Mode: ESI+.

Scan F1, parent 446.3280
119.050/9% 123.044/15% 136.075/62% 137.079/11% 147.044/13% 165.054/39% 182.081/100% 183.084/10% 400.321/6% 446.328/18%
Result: Composition C27H44NO4+; not identified further. Likely class: Carboxylic acids and derivatives. Elutes at 9.0 min.
Annotated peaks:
  123.044 = C7H7O2+
  136.075 = C8H10NO+
  147.044 = C9H7O2+
  165.054 = C9H9O3+
  182.081 = C9H12NO3+
  400.321 = C26H42NO2+ loss of CH2O2
  446.328 = C27H44NO4+ precursor

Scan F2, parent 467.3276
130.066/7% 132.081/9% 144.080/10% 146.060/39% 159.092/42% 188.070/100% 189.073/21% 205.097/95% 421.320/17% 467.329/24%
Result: Lipid FA 18:2 amide of tryptophan (C29H42N2O3, [M+H]+), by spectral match. Elutes at 9.1 min.
Annotated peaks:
  132.081 = C9H10N+
  144.080 = C10H10N+
  146.060 = C9H8NO+
  159.092 = C10H11N2+
  188.070 = C11H10NO2+
  205.097 = C11H13N2O2+
  421.320 = C28H41N2O+ loss of CH2O2
  467.329 = C29H43N2O3+ precursor

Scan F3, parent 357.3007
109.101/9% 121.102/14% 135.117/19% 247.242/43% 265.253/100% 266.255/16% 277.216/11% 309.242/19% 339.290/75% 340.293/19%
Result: Level 3: C21H40O4 | [M+H]+ | MG 18:1 or isomer. Belongs to monoacylglycerol. Elutes at 9.3 min.
Annotated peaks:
  109.101 = C8H13+
  121.102 = C9H13+
  135.117 = C10H15+
  247.242 = C18H31+
  265.253 = C18H33O+ loss of C3H8O3
  339.290 = C21H39O3+ loss of H2O

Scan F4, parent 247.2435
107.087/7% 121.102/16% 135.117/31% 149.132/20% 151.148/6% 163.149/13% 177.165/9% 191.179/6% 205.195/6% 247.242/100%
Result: Composition C18H31+; not identified further. Elutes at 9.5 min.
Annotated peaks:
  121.102 = C9H13+
  135.117 = C10H15+
  149.132 = C11H17+ loss of C7H14
  151.148 = C11H19+ loss of C7H12
  177.165 = C13H21+ loss of C5H10
  191.179 = C14H23+ loss of C4H8
  205.195 = C15H25+ loss of C3H6
  247.242 = C18H31+ precursor

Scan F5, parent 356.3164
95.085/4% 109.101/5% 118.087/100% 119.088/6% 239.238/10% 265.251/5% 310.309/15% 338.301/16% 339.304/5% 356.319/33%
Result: C21H41NO3, [M+H]+: CCCCCCCCCCCCCCCC(=O)NC(C(=O)O)C(C)C or an isomer (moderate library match). Chain, branch and double-bond positions are not determined. Elutes at 9.5 min.
Annotated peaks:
  95.085 = C7H11+
  109.101 = C8H13+
  118.087 = C5H12NO2+
  239.238 = C16H31O+
  310.309 = C20H40NO+ loss of CH2O2
  356.319 = C21H42NO3+ precursor

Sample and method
Organism or sample type: Homo sapiens
Instrument: maXis
Study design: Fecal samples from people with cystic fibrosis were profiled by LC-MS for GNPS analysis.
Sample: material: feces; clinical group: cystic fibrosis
Data set: CF Fecal study
